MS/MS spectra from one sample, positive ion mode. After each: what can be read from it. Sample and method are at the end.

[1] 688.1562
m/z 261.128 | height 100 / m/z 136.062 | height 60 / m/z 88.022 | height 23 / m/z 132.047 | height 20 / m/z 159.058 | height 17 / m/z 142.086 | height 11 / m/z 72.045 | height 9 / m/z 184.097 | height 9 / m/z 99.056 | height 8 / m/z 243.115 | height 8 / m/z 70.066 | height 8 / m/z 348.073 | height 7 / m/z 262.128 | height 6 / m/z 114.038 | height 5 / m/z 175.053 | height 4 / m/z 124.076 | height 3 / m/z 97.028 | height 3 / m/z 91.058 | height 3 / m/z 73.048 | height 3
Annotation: [M+H]+ of C21H35N7O13P2S: 3'-Dephosphocoenzyme A, CC(C)(COP(=O)(O)OP(=O)(O)OCC1OC(n2cnc3c(N)ncnc32)C(O)C1O)C(O)C(=O)NCCC(=O)NCCS. (p = 0.96).
Ranked candidates for C21H35N7O13P2S [M+H]+: 0.96 3'-Dephosphocoenzyme A, CC(C)(COP(=O)(O)OP(=O)(O)OCC1OC(n2cnc3c(N)ncnc32)C(O)C1O)C(O)C(=O)NCCC(=O)NCCS; 0.04 other
Fragment ions: 70.066: C4H8N+; 72.045: C3H6NO+; 88.022: C3H6NS+; 99.056: C4H7N2O+; 114.038: C5H8NS+; 136.062: C5H6N5+ protonated adenine; 175.053: C7H12O3P+

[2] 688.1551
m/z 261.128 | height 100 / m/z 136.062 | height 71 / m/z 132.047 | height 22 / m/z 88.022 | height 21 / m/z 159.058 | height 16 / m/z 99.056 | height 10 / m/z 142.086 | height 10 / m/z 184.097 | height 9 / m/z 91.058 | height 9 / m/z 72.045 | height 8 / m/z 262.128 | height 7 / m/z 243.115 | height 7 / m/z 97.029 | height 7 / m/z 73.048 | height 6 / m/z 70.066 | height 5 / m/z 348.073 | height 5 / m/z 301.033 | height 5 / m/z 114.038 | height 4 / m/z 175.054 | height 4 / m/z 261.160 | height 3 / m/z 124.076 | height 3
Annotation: [M+H]+ of C21H35N7O13P2S: 3'-Dephosphocoenzyme A, CC(C)(COP(=O)(O)OP(=O)(O)OCC1OC(n2cnc3c(N)ncnc32)C(O)C1O)C(O)C(=O)NCCC(=O)NCCS. Likely class: Purine nucleotides. (p = 0.96).
Ranked candidates for C21H35N7O13P2S [M+H]+: 0.96 3'-Dephosphocoenzyme A, CC(C)(COP(=O)(O)OP(=O)(O)OCC1OC(n2cnc3c(N)ncnc32)C(O)C1O)C(O)C(=O)NCCC(=O)NCCS; 0.04 other
Fragment ions: 70.066: C4H8N+; 72.045: C3H6NO+; 88.022: C3H6NS+; 91.058: C4H11S+; 97.029: C5H5O2+; 99.056: C4H7N2O+; 114.038: C5H8NS+; 136.062: C5H6N5+ protonated adenine

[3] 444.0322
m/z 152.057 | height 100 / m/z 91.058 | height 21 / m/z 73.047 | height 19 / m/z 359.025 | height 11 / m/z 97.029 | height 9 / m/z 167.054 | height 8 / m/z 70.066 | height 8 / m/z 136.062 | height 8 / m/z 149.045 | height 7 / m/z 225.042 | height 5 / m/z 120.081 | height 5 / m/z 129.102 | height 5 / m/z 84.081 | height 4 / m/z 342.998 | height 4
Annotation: Ion C10H16N5O11P2+, likely [M+H]+ of C10H15N5O11P2; structure open. Likely class: Purine nucleotides. (p = 0.96).
Ranked candidates for C10H15N5O11P2 [M+H]+: 0.30 Guanosine diphosphate, Nc1nc(=O)c2ncn(C3OC(COP(=O)(O)OP(=O)(O)O)C(O)C3O)c2[nH]1; 0.05 N=C1c2ncn(C3OC(COP(=O)(O)OP(=O)(O)O)C(O)C3O)c2NC2ON12; 0.03 Nc1nc2c(ncn2C2CC(O)C(C(OP(=O)(O)O)OP(=O)(O)O)O2)c(=O)[nH]1; 0.62 other
Fragment ions: 70.066: C4H8N+; 97.029: C5H5O2+; 120.081: C8H10N+; 149.045: C5H9O5+; 152.057: C5H6N5O+

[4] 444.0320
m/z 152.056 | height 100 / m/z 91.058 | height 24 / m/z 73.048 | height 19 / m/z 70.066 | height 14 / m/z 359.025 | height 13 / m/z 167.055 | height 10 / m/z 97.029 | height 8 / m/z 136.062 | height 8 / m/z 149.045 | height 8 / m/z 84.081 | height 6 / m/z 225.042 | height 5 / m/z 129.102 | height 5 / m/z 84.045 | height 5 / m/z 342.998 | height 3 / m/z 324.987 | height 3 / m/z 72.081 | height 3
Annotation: Ion C10H16N5O11P2+, likely [M+H]+ of C10H15N5O11P2; structure open. (p = 0.96).
Ranked candidates for C10H15N5O11P2 [M+H]+: 0.30 Guanosine diphosphate, Nc1nc(=O)c2ncn(C3OC(COP(=O)(O)OP(=O)(O)O)C(O)C3O)c2[nH]1; 0.05 N=C1c2ncn(C3OC(COP(=O)(O)OP(=O)(O)O)C(O)C3O)c2NC2ON12; 0.03 Nc1nc2c(ncn2C2CC(O)C(C(OP(=O)(O)O)OP(=O)(O)O)O2)c(=O)[nH]1; 0.62 other
Fragment ions: 70.066: C4H8N+; 84.045: C4H6NO+; 84.081: C5H10N+; 97.029: C5H5O2+; 129.102: C6H13N2O+; 136.062: C5H6N5+; 149.045: C5H9O5+; 152.056: C4H10NO5+

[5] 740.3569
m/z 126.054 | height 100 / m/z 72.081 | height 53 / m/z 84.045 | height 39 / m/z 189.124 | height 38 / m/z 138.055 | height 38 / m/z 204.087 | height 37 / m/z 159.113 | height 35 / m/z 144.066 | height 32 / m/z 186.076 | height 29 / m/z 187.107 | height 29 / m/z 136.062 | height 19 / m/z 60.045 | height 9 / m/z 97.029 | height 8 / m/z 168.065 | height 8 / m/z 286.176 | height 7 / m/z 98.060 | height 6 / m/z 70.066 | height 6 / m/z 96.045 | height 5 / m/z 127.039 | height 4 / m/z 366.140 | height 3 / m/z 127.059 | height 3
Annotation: C40H47FN7O6+ fits the precursor and fragments; [M+H]+ of C40H46FN7O6. Structure not assigned.
Fragment ions: 60.045: C2H6NO+; 70.066: C4H8N+; 72.081: C4H10N+; 84.045: C4H6NO+; 96.045: C5H6NO+; 98.060: C5H8NO+; 138.055: C7H8NO2+; 144.066: C6H10NO3+; 159.113: C7H15N2O2+; 189.124: C8H17N2O3+; 204.087: C8H14NO5+

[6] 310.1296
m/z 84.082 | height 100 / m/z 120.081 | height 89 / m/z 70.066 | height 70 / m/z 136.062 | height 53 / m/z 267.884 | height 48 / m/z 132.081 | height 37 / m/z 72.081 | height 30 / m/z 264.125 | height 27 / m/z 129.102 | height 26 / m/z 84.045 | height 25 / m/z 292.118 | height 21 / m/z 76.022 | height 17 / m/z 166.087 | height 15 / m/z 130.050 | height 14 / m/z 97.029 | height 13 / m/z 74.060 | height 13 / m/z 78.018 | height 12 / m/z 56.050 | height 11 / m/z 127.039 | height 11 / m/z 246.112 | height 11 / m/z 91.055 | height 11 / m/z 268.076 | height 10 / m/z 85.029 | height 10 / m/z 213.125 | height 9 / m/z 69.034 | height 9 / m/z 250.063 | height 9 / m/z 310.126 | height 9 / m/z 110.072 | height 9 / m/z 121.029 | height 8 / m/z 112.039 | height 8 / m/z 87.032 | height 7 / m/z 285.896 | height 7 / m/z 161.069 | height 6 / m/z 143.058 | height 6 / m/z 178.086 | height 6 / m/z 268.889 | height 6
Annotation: Best formula C16H15N5O2 as [M+H]+; not identified further.
Fragment ions: 56.050: C3H6N+; 69.034: C4H5O+; 70.066: C4H8N+; 72.081: C4H10N+; 74.060: C3H8NO+; 84.045: C4H6NO+; 84.082: C5H10N+; 85.029: C4H5O2+; 91.055: C7H7+; 97.029: C5H5O2+; 110.072: C5H8N3+; 112.039: C5H6NO2+; 120.081: C8H10N+; 121.029: C7H5O2+; 127.039: C4H5N3O2+•; 132.081: C9H10N+; 136.062: C5H6N5+; 143.058: C4H7N4O2+; 166.087: C9H12NO2+; 178.086: C10H12NO2+; 246.112: C12H14N4O2+•; 250.063: C14H8N3O2+ (loss of C2H8N2); 264.125: C15H14N5+ (loss of CH2O2)

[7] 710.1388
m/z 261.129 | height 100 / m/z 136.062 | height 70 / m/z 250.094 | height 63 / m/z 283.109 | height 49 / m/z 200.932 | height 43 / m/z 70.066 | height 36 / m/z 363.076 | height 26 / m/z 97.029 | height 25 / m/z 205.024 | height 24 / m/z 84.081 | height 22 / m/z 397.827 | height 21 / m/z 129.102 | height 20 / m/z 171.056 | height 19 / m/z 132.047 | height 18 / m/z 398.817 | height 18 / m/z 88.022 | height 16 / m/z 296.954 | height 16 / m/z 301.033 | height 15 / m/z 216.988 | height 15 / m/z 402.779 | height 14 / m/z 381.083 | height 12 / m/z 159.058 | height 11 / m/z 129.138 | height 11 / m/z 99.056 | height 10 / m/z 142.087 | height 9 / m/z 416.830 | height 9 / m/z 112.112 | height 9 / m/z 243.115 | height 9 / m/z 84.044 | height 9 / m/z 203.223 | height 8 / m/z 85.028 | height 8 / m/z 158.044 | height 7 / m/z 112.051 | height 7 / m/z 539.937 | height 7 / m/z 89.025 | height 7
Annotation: [M+Na]+ of C21H35N7O13P2S: 3'-Dephosphocoenzyme A, CC(C)(COP(=O)(O)OP(=O)(O)OCC1OC(n2cnc3c(N)ncnc32)C(O)C1O)C(O)C(=O)NCCC(=O)NCCS. This ion alone may not settle the call. (p = 0.90).
Fragment ions: 70.066: C4H8N+; 84.044: C4H6NO+; 84.081: C5H10N+; 85.028: C4H5O2+; 88.022: C3H6NS+; 97.029: C5H5O2+; 99.056: C4H7N2O+; 112.051: C4H6N3O+; 112.112: C7H14N+; 136.062: C5H6N5+ protonated adenine; 142.087: C7H12NO2+; 158.044: C5H5N5Na+; 203.223: C10H27N4+; 539.937: C9H9N7NaO13P2S+

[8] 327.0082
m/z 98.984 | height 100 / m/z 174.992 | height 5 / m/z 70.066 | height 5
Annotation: Ion formula C9H19Cl3O4P+; adduct and structure open. (p = 0.98).
Ranked candidates for C9H18Cl3O4P [M+H]+: 0.28 Tris(1-chloro-2-propyl)phosphate, CC(CCl)OP(=O)(OC(C)CCl)OC(C)CCl; 0.05 bis(1-chloropropan-2-yl) 2-chloropropyl phosphate, CC(Cl)COP(=O)(OC(C)CCl)OC(C)CCl; 0.04 Tris(2-chloropropyl) phosphate, CC(Cl)COP(=O)(OCC(C)Cl)OCC(C)Cl; 0.63 other

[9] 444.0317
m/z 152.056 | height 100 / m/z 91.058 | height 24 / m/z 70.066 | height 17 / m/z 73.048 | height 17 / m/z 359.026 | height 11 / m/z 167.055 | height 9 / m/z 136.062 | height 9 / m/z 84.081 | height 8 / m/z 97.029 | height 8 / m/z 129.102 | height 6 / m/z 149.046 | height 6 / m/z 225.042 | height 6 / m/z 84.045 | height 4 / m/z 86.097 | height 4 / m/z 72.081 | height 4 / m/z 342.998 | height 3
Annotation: Ion C10H16N5O11P2+, likely [M+H]+ of C10H15N5O11P2; structure open. (p = 0.96).
Ranked candidates for C10H15N5O11P2 [M+H]+: 0.30 Guanosine diphosphate, Nc1nc(=O)c2ncn(C3OC(COP(=O)(O)OP(=O)(O)O)C(O)C3O)c2[nH]1; 0.05 N=C1c2ncn(C3OC(COP(=O)(O)OP(=O)(O)O)C(O)C3O)c2NC2ON12; 0.03 Nc1nc2c(ncn2C2CC(O)C(C(OP(=O)(O)O)OP(=O)(O)O)O2)c(=O)[nH]1; 0.62 other
Fragment ions: 70.066: C4H8N+; 84.045: C4H6NO+; 84.081: C5H10N+; 97.029: C5H5O2+; 129.102: C6H13N2O+; 136.062: C5H6N5+; 152.056: C4H10NO5+; 225.042: C9H10N2O3P+

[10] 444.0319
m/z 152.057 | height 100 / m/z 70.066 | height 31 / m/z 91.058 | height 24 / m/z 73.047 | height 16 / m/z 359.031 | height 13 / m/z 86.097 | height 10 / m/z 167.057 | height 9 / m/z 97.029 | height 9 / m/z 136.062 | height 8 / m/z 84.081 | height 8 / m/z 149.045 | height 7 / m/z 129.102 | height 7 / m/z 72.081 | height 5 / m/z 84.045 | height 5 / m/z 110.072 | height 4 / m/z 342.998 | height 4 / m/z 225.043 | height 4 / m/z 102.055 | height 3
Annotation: Ion C10H16N5O11P2+, likely [M+H]+ of C10H15N5O11P2; structure open. Likely class: Purine nucleotides. (p = 0.94).
Ranked candidates for C10H15N5O11P2 [M+H]+: 0.30 Guanosine diphosphate, Nc1nc(=O)c2ncn(C3OC(COP(=O)(O)OP(=O)(O)O)C(O)C3O)c2[nH]1; 0.05 N=C1c2ncn(C3OC(COP(=O)(O)OP(=O)(O)O)C(O)C3O)c2NC2ON12; 0.03 Nc1nc2c(ncn2C2CC(O)C(C(OP(=O)(O)O)OP(=O)(O)O)O2)c(=O)[nH]1; 0.62 other
Fragment ions: 70.066: C4H8N+; 72.081: C4H10N+; 84.045: C4H6NO+; 84.081: C5H10N+; 86.097: C5H12N+; 97.029: C5H5O2+; 110.072: C5H8N3+; 136.062: C5H6N5+; 149.045: C5H9O5+; 152.057: C5H6N5O+

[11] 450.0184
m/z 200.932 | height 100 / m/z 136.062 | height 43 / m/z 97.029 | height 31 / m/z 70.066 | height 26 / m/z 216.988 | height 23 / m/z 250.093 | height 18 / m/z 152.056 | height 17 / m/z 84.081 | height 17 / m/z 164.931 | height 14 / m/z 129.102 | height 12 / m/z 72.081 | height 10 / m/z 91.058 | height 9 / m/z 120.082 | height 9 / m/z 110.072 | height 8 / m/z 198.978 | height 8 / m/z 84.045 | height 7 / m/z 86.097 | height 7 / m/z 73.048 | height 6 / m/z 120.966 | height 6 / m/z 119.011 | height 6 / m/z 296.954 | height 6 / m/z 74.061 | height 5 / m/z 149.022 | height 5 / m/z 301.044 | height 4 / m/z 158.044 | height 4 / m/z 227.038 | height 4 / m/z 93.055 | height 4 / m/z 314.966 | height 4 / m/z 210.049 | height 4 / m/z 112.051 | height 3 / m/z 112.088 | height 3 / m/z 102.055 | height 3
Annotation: [M+Na]+ of C10H15N5O10P2. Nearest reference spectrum Adenosine 5'-diphosphate, Nc1ncnc2c1ncn2C1OC(COP(=O)(O)OP(=O)(O)O)C(O)C1O; the fit is partial, so an isomer is as likely. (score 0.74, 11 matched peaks).
Fragment ions: 97.029: C5H5O2+; 119.011: C5H4NaO2+; 136.062: C5H6N5+; 158.044: C5H5N5Na+; 198.978: C5H5NaO5P+; 216.988: C5H7NaO6P+; 250.093: C8H13N5NaO3+

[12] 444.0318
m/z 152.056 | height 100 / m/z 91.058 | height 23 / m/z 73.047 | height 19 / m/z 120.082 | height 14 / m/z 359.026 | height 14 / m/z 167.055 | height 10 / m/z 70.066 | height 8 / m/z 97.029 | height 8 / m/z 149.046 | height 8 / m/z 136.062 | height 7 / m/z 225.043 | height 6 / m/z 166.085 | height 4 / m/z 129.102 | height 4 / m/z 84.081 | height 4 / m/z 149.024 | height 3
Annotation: Ion C10H16N5O11P2+, likely [M+H]+ of C10H15N5O11P2; structure open. (p = 0.96).
Ranked candidates for C10H15N5O11P2 [M+H]+: 0.30 Guanosine diphosphate, Nc1nc(=O)c2ncn(C3OC(COP(=O)(O)OP(=O)(O)O)C(O)C3O)c2[nH]1; 0.05 N=C1c2ncn(C3OC(COP(=O)(O)OP(=O)(O)O)C(O)C3O)c2NC2ON12; 0.03 Nc1nc2c(ncn2C2CC(O)C(C(OP(=O)(O)O)OP(=O)(O)O)O2)c(=O)[nH]1; 0.62 other
Fragment ions: 70.066: C4H8N+; 97.029: C5H5O2+; 120.082: C8H10N+; 136.062: C5H6N5+; 152.056: C4H10NO5+; 225.043: C9H10N2O3P+

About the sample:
Study organism: Rattus norvegicus
Instrument: Thermo Q Exactive HF-X Orbitrap
Method: positive ion mode, reversed phase HSS T3
This injection: material: Rat H9C2 cell line; chromatography: Reversed phase; ACQUITY UPLC HSS T3 (100 x 2.1mm,1.8um)
Dataset: The metabolic effects of succinylation and desuccinylation of HADHB at lysine 292
Repository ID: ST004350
